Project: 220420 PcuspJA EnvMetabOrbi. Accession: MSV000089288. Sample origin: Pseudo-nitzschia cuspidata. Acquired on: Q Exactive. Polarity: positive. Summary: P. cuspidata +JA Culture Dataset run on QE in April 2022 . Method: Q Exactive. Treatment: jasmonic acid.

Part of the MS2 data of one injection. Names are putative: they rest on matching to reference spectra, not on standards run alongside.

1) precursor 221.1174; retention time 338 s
++++, > 50 %: 147.0807 [C10H11O+ loss of C3H6O2] / 161.0964 [C11H13O+ loss of C2H4O2] | +++, 20–50 %: 221.1172 [C13H17O3+ precursor] / 189.0913 [C12H13O2+ loss of CH4O] / 119.0857 [C9H11+] | ++, 5–20 %: 79.0545 [C6H7+] / 143.0857 [C11H11+ loss of C2H6O3] / 105.0700 [C8H9+] / 179.1067 [C11H15O2+ loss of C2H2O] / 139.0756 [C8H11O2+ loss of C5H6O] / 133.1013 | +, ≤ 5 %: 117.0700 / 91.0543 / 129.0702 / 171.0807 / 203.1068 / 177.0914 / 133.0651 / 145.0648
ID: Composition C13H17O3+; not identified further.

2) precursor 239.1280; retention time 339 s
++++, > 50 %: 161.0963 [C11H13O+ loss of C2H6O3] / 207.1017 [C12H15O3+ loss of CH4O] / 147.0805 [C10H11O+ loss of C3H8O3] / 189.0911 [C12H13O2+ loss of CH6O2] / 119.0856 [C9H11+] | +++, 20–50 %: 163.1118 [C11H15O+ loss of C2H4O3] / 165.0912 [C10H13O2+ loss of C3H6O2] / 179.1068 [C11H15O2+ loss of C2H4O2] / 143.0856 [C11H11+ loss of C2H8O4] / 105.0700 [C8H9+] / 137.0962 [C9H13O+] / 239.1279 [C13H19O4+ precursor] | ++, 5–20 %: 221.1174 [C13H17O3+ loss of H2O] / 121.0648 [C8H9O+] / 133.1013 / 123.0805 / 91.0543 [C7H7+] / 171.0805 [C12H11O+ loss of CH8O3] / 177.0912 [C11H13O2+ loss of C2H6O2] / 117.0700 [C9H9+] | +, ≤ 5 %: 145.0649 [C10H9O+ loss of C3H10O3] / 129.0699 [C10H9+]
ID: Composition C13H19O4+; not identified further.

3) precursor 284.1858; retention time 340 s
++++, > 50 %: 239.1280 [C13H19O4+ loss of C2H7N] / 189.0912 [C12H13O2+ loss of C3H13NO2] / 207.1019 [C12H15O3+ loss of C3H11NO] / 161.0965 / 284.1865 [C15H26NO4+ precursor] / 147.0808 [C10H11O+] | +++, 20–50 %: 179.1070 [C11H15O2+] / 221.1174 [C13H17O3+ loss of C2H9NO] / 119.0858 [C9H11+] / 249.1131 / 165.0915 [C10H13O2+] / 252.1236 / 267.1231 / 163.1116 [C11H15O+] / 97.0651 [C6H9O+] / 203.1063 [C13H15O2+ loss of C2H11NO2] | ++, 5–20 %: 143.0859 [C11H11+] / 181.0859 [C10H13O3+] / 249.1490 [C15H21O3+ loss of H2O + NH3] / 210.1136 [C11H16NO3+ loss of C4H10O] / 121.0650 [C8H9O+] / 137.0964 [C9H13O+]
ID: Likely formula C15H22O4 ([M+NH4]+, ion C15H26NO4+).

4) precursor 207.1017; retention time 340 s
++++, > 50 %: 207.1019 [C12H15O3+ precursor] / 147.0807 [C10H11O+ loss of C2H4O2] / 165.0913 [C10H13O2+ loss of C2H2O] | +++, 20–50 %: 119.0857 [C9H11+ loss of C3H4O3] / 161.0964 [C11H13O+ loss of CH2O2] / 189.0913 [C12H13O2+ loss of H2O] / 163.1120 [C11H15O+ loss of CO2] / 137.0963 [C9H13O+ loss of C3H2O2] / 133.1014 / 143.0858 [C11H11+ loss of CH2O2 + H2O] / 105.0701 [C8H9+] | ++, 5–20 %: 123.0805 / 91.0544 [C7H7+] / 129.0700 [C10H9+ loss of C2H6O3] / 179.1068 [C11H15O2+ loss of CO] / 149.0600 [C9H9O2+ loss of C3H6O] / 121.0650 [C8H9O+ loss of C4H6O2] / 147.0443 [C9H7O2+ loss of C3H8O] / 171.0808 [C12H11O+ loss of 2 H2O] / 93.0700 [C7H9+] / 107.0493 [C7H7O+] / 133.0650 [C9H9O+ loss of C3H6O2]
ID: Composition C12H15O3+; not identified further. May be an in-source fragment. May be an in-source fragment of 2.

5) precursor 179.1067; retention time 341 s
++++, > 50 %: 119.0857 [C9H11+ loss of C2H4O2] | +++, 20–50 %: 105.0700 [C8H9+ loss of C3H6O2] / 179.1067 [C11H15O2+ precursor] / 91.0544 [C7H7+ loss of C4H8O2] / 137.0963 [C9H13O+ loss of C2H2O] | ++, 5–20 %: 147.0807 [C10H11O+ loss of CH4O] / 133.1014 / 161.0961 [C11H13O+ loss of H2O] / 133.0648 [C9H9O+ loss of C2H6O] / 151.0756 [C9H11O2+ loss of C2H4] / 121.0652 [C8H9O+ loss of C3H6O] / 119.0492 [C8H7O+ loss of C3H8O] / 137.0599 [C8H9O2+ loss of C3H6] / 79.0545 [C6H7+] / 135.0804 [C9H11O+ loss of C2H4O] / 109.0649 [C7H9O+ loss of C4H6O] / 161.0598 | +, ≤ 5 %: 151.1117 [C10H15O+ loss of CO] / 123.0803 / 95.0494 [C6H7O+ loss of C5H8O] / 121.1015 / 109.1012 [C8H13+ loss of C3H2O2]
ID: Composition C11H15O2+; not identified further. May be an in-source fragment. May be an in-source fragment of 2.

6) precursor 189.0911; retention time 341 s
++++, > 50 %: 147.0806 [C10H11O+ loss of C2H2O] / 189.0910 [C12H13O2+ precursor] / 119.0857 [C9H11+ loss of C3H2O2] | +++, 20–50 %: 161.0964 [C11H13O+ loss of CO] / 105.0701 [C8H9+ loss of C4H4O2] | ++, 5–20 %: 143.0860 [C11H11+ loss of CH2O2] / 171.0806 [C12H11O+ loss of H2O] / 145.0646 [C10H9O+ loss of C2H4O] / 133.1018 / 129.0698 [C10H9+ loss of C2H4O2] / 117.0698 [C9H9+ loss of C3H4O2] / 161.0601 [C10H9O2+ loss of C2H4] / 91.0542 [C7H7+ loss of C5H6O2] / 128.0623 / 145.1013 [C11H13+ loss of CO2] / 125.0595 [C7H9O2+ loss of C5H4] / 97.0648 [C6H9O+ loss of C6H4O] | +, ≤ 5 %: 133.0650 [C9H9O+ loss of C3H4O] / 95.0493 [C6H7O+ loss of C6H6O] / 79.0545 [C6H7+] / 174.1047 / 129.0542
ID: Composition C12H13O2+; not identified further. Co-elutes with 1, which gives this ion as a fragment: possibly formed in the source.

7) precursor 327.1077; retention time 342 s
++++, > 50 %: 225.0761 [C11H13O5+] / 235.0604 [C12H11O5+ loss of C3H8O3] | +++, 20–50 %: 295.0815 [C14H15O7+ loss of CH4O] / 115.0755 [C6H11O2+] / 203.0340 / 179.0705 [C10H11O3+] / 263.0557 [C13H11O6+ loss of C2H8O2] / 281.0663 [C13H13O7+ loss of C2H6O] / 207.0655 [C11H11O4+] / 123.0806 | ++, 5–20 %: 175.0394 [C10H7O3+] / 97.0649 [C6H9O+] / 221.0455 [C11H9O5+] / 139.0757 [C8H11O2+] / 99.0440 [C5H7O2+] / 231.0293 [C12H7O5+ loss of C3H12O3] / 189.0910 [C12H13O2+] / 135.0805 [C9H11O+] / 147.0805 [C10H11O+] / 107.0857 [C8H11+] / 193.0495 [C10H9O4+] / 109.0650 [C7H9O+]
ID: Likely formula C15H18O8 ([M+H]+, ion C15H19O8+).

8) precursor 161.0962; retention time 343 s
++++, > 50 %: 161.0964 [C11H13O+ precursor] / 105.0700 [C8H9+ loss of C3H4O] | +++, 20–50 %: 133.1014 / 119.0859 [C9H11+ loss of C2H2O] / 133.0650 [C9H9O+ loss of C2H4] | ++, 5–20 %: 91.0544 [C7H7+ loss of C4H6O] / 143.0860 [C11H11+ loss of H2O] / 128.0623 [C10H8+•] | +, ≤ 5 %: 79.0543 [C6H7+ loss of C5H6O] / 115.0544 [C9H7+ loss of C2H6O] / 91.8913 / 103.0544 [C8H7+ loss of C3H6O] / 101.0598 / 116.1072 / 117.0696 [C9H9+ loss of C2H4O] / 146.0718
ID: Composition C11H13O+; not identified further. Co-elutes with 2, which gives this ion as a fragment: possibly formed in the source.

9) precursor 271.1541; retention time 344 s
++++, > 50 %: 147.0806 [C10H11O+] / 161.0963 [C11H13O+] / 189.0911 [C12H13O2+ loss of C2H10O3] / 119.0857 [C9H11+] / 221.1174 [C13H17O3+ loss of CH6O2] / 207.1017 [C12H15O3+ loss of C2H8O2] | +++, 20–50 %: 179.1068 [C11H15O2+ loss of C3H8O3] / 165.0912 [C10H13O2+] / 181.0860 [C10H13O3+ loss of C4H10O2] / 197.1173 [C11H17O3+ loss of C3H6O2] / 143.0856 [C11H11+] / 93.0700 [C7H9+] | ++, 5–20 %: 121.0649 [C8H9O+] / 153.0911 [C9H13O2+] / 239.1279 [C13H19O4+ loss of CH4O] / 163.1118 [C11H15O+] / 105.0700 [C8H9+] / 149.0598 [C9H9O2+] / 123.0805 / 137.0962 [C9H13O+] / 139.0755 [C8H11O2+] / 107.0492 [C7H7O+]
ID: Composition C14H23O5+; not identified further.

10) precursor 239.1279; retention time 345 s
++++, > 50 %: 207.1018 [C12H15O3+ loss of CH4O] / 161.0963 [C11H13O+ loss of C2H6O3] / 147.0806 [C10H11O+ loss of C3H8O3] / 151.0756 [C9H11O2+ loss of C4H8O2] / 189.0912 [C12H13O2+ loss of CH6O2] / 119.0857 [C9H11+] / 179.1069 [C11H15O2+ loss of C2H4O2] | +++, 20–50 %: 165.0912 [C10H13O2+ loss of C3H6O2] / 143.0857 [C11H11+ loss of C2H8O4] / 163.1119 [C11H15O+ loss of C2H4O3] / 221.1174 [C13H17O3+ loss of H2O] / 239.1279 [C13H19O4+ precursor] / 105.0700 [C8H9+] | ++, 5–20 %: 137.0963 [C9H13O+] / 123.0805 / 133.1013 / 121.0649 [C8H9O+] / 193.1226 [C12H17O2+ loss of CH2O2] / 221.0824 / 139.0755 [C8H11O2+] / 91.0543 [C7H7+] / 197.1175 [C11H17O3+ loss of C2H2O]
ID: Composition C13H19O4+; not identified further. Possibly an in-source product of 9.

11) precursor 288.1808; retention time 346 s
++++, > 50 %: 221.1175 [C13H17O3+ loss of CH9NO2] / 189.0912 [C12H13O2+ loss of C2H13NO3] / 239.1281 [C13H19O4+ loss of CH7NO] / 207.1018 [C12H15O3+ loss of C2H11NO2] / 161.0963 [C11H13O+] / 147.0806 [C10H11O+] | +++, 20–50 %: 119.0857 [C9H11+] / 179.1068 [C11H15O2+] / 165.0912 / 181.0862 / 143.0857 [C11H11+] / 197.1174 [C11H17O3+ loss of C3H9NO2] | ++, 5–20 %: 193.0860 [C11H13O3+ loss of C3H13NO2] / 163.1120 [C11H15O+] / 105.0700 [C8H9+] / 123.0807 / 153.0912 [C9H13O2+] / 253.1438 [C14H21O4+ loss of H2O + NH3] / 139.0754 [C8H11O2+] / 137.0962 [C9H13O+] / 93.0699 [C7H9+] / 161.0599
ID: Likely formula C14H22O5 ([M+NH4]+, ion C14H26NO5+).

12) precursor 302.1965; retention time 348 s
++++, > 50 %: 220.1335 [C13H18NO2+ loss of C2H10O3] | ++, 5–20 %: 235.0967 / 175.0756 / 203.0703 / 193.0862 / 209.1173 [C12H17O3+ loss of C3H11NO2] / 99.0442 [C5H7O2+] / 113.0598 [C6H9O2+] / 239.1280 [C13H19O4+ loss of C2H9NO] / 267.1592 [C15H23O4+ loss of H2O + NH3] / 139.0754 [C8H11O2+] / 207.1017 [C12H15O3+ loss of C3H13NO2] / 253.1075 / 171.0441 / 123.0806 / 153.0910 [C9H13O2+] / 211.1335 [C12H19O3+ loss of C3H9NO2] / 249.1492 [C15H21O3+ loss of 2 H2O + NH3] / 97.0649 [C6H9O+] / 105.0700 [C8H9+] / 133.0648 [C9H9O+] / 207.1382 [C13H19O2+ loss of C2H9NO3]
ID: Composition C15H28NO5+; not identified further.

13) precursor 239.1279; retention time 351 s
++++, > 50 %: 161.0963 [C11H13O+ loss of C2H6O3] / 207.1017 [C12H15O3+ loss of CH4O] / 119.0857 [C9H11+] / 239.1277 [C13H19O4+ precursor] / 147.0806 [C10H11O+ loss of C3H8O3] / 133.1014 / 179.1069 [C11H15O2+ loss of C2H4O2] / 189.0912 [C12H13O2+ loss of CH6O2] | +++, 20–50 %: 179.0708 [C10H11O3+ loss of C3H8O] / 221.1177 [C13H17O3+ loss of H2O] / 137.0599 [C8H9O2+] / 165.0547 [C9H9O3+ loss of C4H10O] / 105.0700 [C8H9+] / 123.0805 / 165.0912 [C10H13O2+ loss of C3H6O2] / 137.0962 [C9H13O+] / 163.1120 [C11H15O+ loss of C2H4O3] / 91.0544 [C7H7+] / 143.0703 [C7H11O3+ loss of C6H8O] / 193.1226 [C12H17O2+ loss of CH2O2] / 143.0856 [C11H11+ loss of C2H8O4] / 151.0756 [C9H11O2+ loss of C4H8O2]
ID: Composition C13H19O4+; not identified further.

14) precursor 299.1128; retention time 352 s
++++, > 50 %: 225.0760 [C11H13O5+ loss of C3H6O2] | +++, 20–50 %: 235.0604 [C12H11O5+ loss of C2H8O2] | ++, 5–20 %: 179.0704 [C10H11O3+] / 207.0654 [C11H11O4+ loss of C3H8O3] / 267.0864 [C13H15O6+ loss of CH4O] | +, ≤ 5 %: 175.0392 / 193.0496 / 299.1129 [C14H19O7+ precursor] / 253.0709 / 147.0442 / 203.0342 / 239.0912
ID: Likely formula C14H18O7 ([M+H]+, ion C14H19O7+).

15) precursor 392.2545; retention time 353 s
++++, > 50 %: 120.0809 [C8H10N+] / 149.0236 [C8H5O3+] / 219.1496 [C13H19N2O+] | +++, 20–50 %: 150.0269 / 146.1177 [C7H16NO2+] / 247.1447 [C14H19N2O2+] | ++, 5–20 %: 86.0966 [C5H12N+] / 167.0343 [C8H7O4+] | +, ≤ 5 %: 245.1868 [C12H25N2O3+] / 168.0375 / 109.1013 / 121.1011 / 97.0649 / 113.0598
ID: Likely formula C21H33N3O4 ([M+H]+, ion C21H34N3O4+). Class: Polypeptides.

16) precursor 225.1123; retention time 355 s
++++, > 50 %: 133.1013 / 151.1120 [C10H15O+ loss of C2H2O3] / 147.1170 [C11H15+ loss of CH2O4] / 165.0913 [C10H13O2+ loss of C2H4O2] | +++, 20–50 %: 151.0757 [C9H11O2+ loss of C3H6O2] / 119.0857 [C9H11+] / 105.0700 [C8H9+] / 179.1069 [C11H15O2+ loss of CH2O2] / 147.0806 [C10H11O+ loss of C2H6O3] / 225.1117 [C12H17O4+ precursor] / 91.0544 [C7H7+] / 193.0861 [C11H13O3+ loss of CH4O] / 207.1017 [C12H15O3+ loss of H2O] / 93.0700 [C7H9+] / 207.1384 / 99.0442 [C5H7O2+] | ++, 5–20 %: 123.0805 / 109.0650 [C7H9O+] / 161.0962 [C11H13O+ loss of CH2O2 + H2O] / 137.0963 [C9H13O+ loss of C3H4O3] / 175.1118 / 137.0599 [C8H9O2+ loss of C4H8O2]
ID: Composition C12H17O4+; not identified further.

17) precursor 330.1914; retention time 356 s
++++, > 50 %: 169.0860 [C9H13O3+] / 123.0805 | +++, 20–50 %: 313.1649 [C16H25O6+ loss of NH3] / 295.1544 [C16H23O5+ loss of H2O + NH3] / 167.0706 [C9H11O3+] / 235.0968 [C13H15O4+ loss of C3H13NO2] / 97.0649 [C6H9O+] / 137.0962 [C9H13O+] / 109.0651 [C7H9O+] / 185.0811 [C9H13O4+] / 203.0701 / 175.0761 [C11H11O2+] / 277.1434 [C16H21O4+ loss of 2 H2O + NH3] / 281.1021 / 193.0856 / 281.1375 / 139.0756 [C8H11O2+] / 221.0818 / 217.1229 [C14H17O2+] / 105.0701 [C8H9+] | ++, 5–20 %: 267.1591 [C15H23O4+ loss of CH5NO2] / 295.1183
ID: Likely formula C16H24O6 ([M+NH4]+, ion C16H28NO6+).
Candidates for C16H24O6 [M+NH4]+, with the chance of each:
0.19 CC1CC2(CC(C)C3OC(CO)CC3O2)OC2CC(=O)OC12
0.10 CC(C)(O)C1CC23OC2C2OC(C)(C)C(O)CC24OC4C3O1
0.06 CC1CCC2OC2CC(=O)OC(C)CC2OC2CCC(=O)O1
0.65 something else

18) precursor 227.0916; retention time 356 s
++++, > 50 %: 123.0806 / 167.1071 / 107.0857 [C8H11+] / 149.0964 [C10H13O+ loss of CH2O4] / 135.0806 [C9H11O+ loss of C2H4O4] / 167.0708 [C9H11O3+ loss of C2H4O2] / 195.0651 [C10H11O4+ loss of CH4O] / 135.0442 [C8H7O2+ loss of C3H8O3] / 195.1023 / 115.0755 [C6H11O2+] / 121.1013 / 169.0862 [C9H13O3+ loss of C2H2O2] / 93.0700 [C7H9+] / 153.0549 [C8H9O3+ loss of C3H6O2] | +++, 20–50 %: 177.0915 / 97.0649 [C6H9O+] / 131.0856 [C10H11+ loss of CH4O5] / 111.0442 [C6H7O2+] / 109.0651 [C7H9O+] / 121.0651 [C8H9O+] / 95.0856 [C7H11+] / 107.0494 [C7H7O+]
ID: Likely formula C11H14O5 ([M+H]+, ion C11H15O5+).

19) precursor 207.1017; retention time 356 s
++++, > 50 %: 137.0599 [C8H9O2+ loss of C4H6O] / 147.0806 [C10H11O+ loss of C2H4O2] | +++, 20–50 %: 207.1017 [C12H15O3+ precursor] | ++, 5–20 %: 119.0857 [C9H11+ loss of C3H4O3] / 133.0285 [C8H5O2+ loss of C4H10O] / 161.0963 [C11H13O+ loss of CH2O2] / 133.1013 / 133.0649 [C9H9O+ loss of C3H6O2] / 105.0701 [C8H9+] / 179.1069 [C11H15O2+ loss of CO] / 129.0698 [C10H9+ loss of C2H6O3] / 91.0544 [C7H7+] / 109.0649 [C7H9O+ loss of C5H6O2] / 165.0914 [C10H13O2+ loss of C2H2O] / 175.0755 [C11H11O2+ loss of CH4O] / 143.0855 [C11H11+ loss of CH2O2 + H2O] / 189.0912 [C12H13O2+ loss of H2O] / 147.1169 / 193.0503 | +, ≤ 5 %: 165.0547 [C9H9O3+ loss of C3H6] / 149.0964 [C10H13O+ loss of C2H2O2] / 123.0804
ID: Composition C12H15O3+; not identified further. May be an in-source fragment of 16.

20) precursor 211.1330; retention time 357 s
++++, > 50 %: 133.1013 / 151.1120 [C10H15O+ loss of C2H4O2] | +++, 20–50 %: 137.0599 [C8H9O2+ loss of C4H10O] / 105.0700 [C8H9+] / 193.1226 [C12H17O2+ loss of H2O] / 147.1170 [C11H15+ loss of CH2O2 + H2O] / 109.0650 [C7H9O+] / 151.0756 [C9H11O2+ loss of C3H8O] / 211.1331 [C12H19O3+ precursor] / 155.0704 [C8H11O3+ loss of C4H8] | ++, 5–20 %: 93.0700 [C7H9+] / 91.0543 [C7H7+] / 175.1119 [C12H15O+ loss of 2 H2O] / 107.0856 [C8H11+] / 123.0805 / 119.0857 [C9H11+ loss of C3H8O3] / 179.0705 / 133.0650 / 81.0701 [C6H9+] / 109.1013 [C8H13+] / 165.1276 [C11H17O+ loss of CH2O2] / 95.0492 [C6H7O+]
ID: Neutral formula C12H18O3 ([M+H]+); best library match Jasmonic acid, SMILES CCC=CCC1C(=O)CCC1CC(=O)O. Isomers are not excluded. Compound class: Lipids and lipid-like molecules > Fatty Acyls.

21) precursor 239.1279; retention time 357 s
++++, > 50 %: 137.0598 [C8H9O2+] / 207.1017 [C12H15O3+ loss of CH4O] | ++, 5–20 %: 239.1280 [C13H19O4+ precursor] / 179.1068 [C11H15O2+ loss of C2H4O2] | +, ≤ 5 %: 109.0649 / 161.0963 / 91.0543
ID: Composition C13H19O4+; not identified further.

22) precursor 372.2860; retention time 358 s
++++, > 50 %: 86.0966 [C5H12N+] / 199.1807 [C11H23N2O+] | +++, 20–50 %: 146.1178 [C7H16NO2+] / 227.1758 [C12H23N2O2+] | ++, 5–20 %: 259.2020 [C13H27N2O3+]
ID: Likely formula C19H37N3O4 ([M+H]+, ion C19H38N3O4+).

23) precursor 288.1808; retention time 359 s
++++, > 50 %: 211.0969 [C11H15O4+ loss of C3H11NO] / 151.0757 [C9H11O2+] | +++, 20–50 %: 179.0706 / 239.1282 [C13H19O4+ loss of CH7NO] / 165.0914 / 151.1120 [C10H15O+] / 224.1287 [C12H18NO3+ loss of C2H8O2] / 221.1173 [C13H17O3+ loss of CH9NO2] / 239.0920 / 193.0863 [C11H13O3+ loss of C3H13NO2] / 207.1019 [C12H15O3+ loss of C2H11NO2] | ++, 5–20 %: 221.0819 / 253.1443 [C14H21O4+ loss of H2O + NH3] / 235.1331 [C14H19O3+ loss of 2 H2O + NH3] / 175.1116 [C12H15O+] / 137.0602 [C8H9O2+] / 253.1074 / 109.0650 [C7H9O+] / 193.1226 [C12H17O2+ loss of C2H9NO3] / 107.0857 [C8H11+] / 169.0864 [C9H13O3+] / 95.0493 [C6H7O+]
ID: Composition C14H26NO5+; not identified further.

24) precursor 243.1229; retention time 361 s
++++, > 50 %: 137.0598 [C8H9O2+] | +++, 20–50 %: 211.0967 [C11H15O4+ loss of CH4O] / 169.0861 [C9H13O3+ loss of C3H6O2] | ++, 5–20 %: 109.0649 [C7H9O+] / 165.0912 [C10H13O2+ loss of C2H6O3] / 105.0700 [C8H9+] / 151.0755 [C9H11O2+ loss of C3H8O3] | +, ≤ 5 %: 179.0704 [C10H11O3+ loss of C2H8O2] / 133.0649 [C9H9O+] / 226.1804 / 193.0861 / 183.1017 / 161.0599
ID: Likely formula C12H18O5 ([M+H]+, ion C12H19O5+).

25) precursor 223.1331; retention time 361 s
++++, > 50 %: 131.0857 [C10H11+ loss of C3H8O3] / 145.1014 [C11H13+ loss of C2H6O3] / 149.0963 [C10H13O+ loss of C3H6O2] | +++, 20–50 %: 163.1120 [C11H15O+ loss of C2H4O2] / 223.1332 [C13H19O3+ precursor] / 205.1226 [C13H17O2+ loss of H2O] / 121.1013 / 191.1069 [C12H15O2+ loss of CH4O] | ++, 5–20 %: 107.0857 [C8H11+] / 117.0700 [C9H9+] / 93.0700 [C7H9+] / 163.0757 [C10H11O2+ loss of C3H8O] / 121.0650 [C8H9O+] / 105.0700 [C8H9+] / 79.0545 [C6H7+] / 167.0705 [C9H11O3+ loss of C4H8] / 107.0493 [C7H7O+] / 145.0650 / 119.0857 [C9H11+] / 91.0543 [C7H7+] / 135.1169 / 135.0806
ID: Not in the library, but it fragments like Methyl jasmonate (CCC=CCC1C(=O)CCC1CC(=O)OC) offset by -2.0157 = -H2. Formula C13H18O3, [M+H]+. Probably two fewer hydrogens (one more ring or double bond); the site is not known. The formula is firmer than the structure.
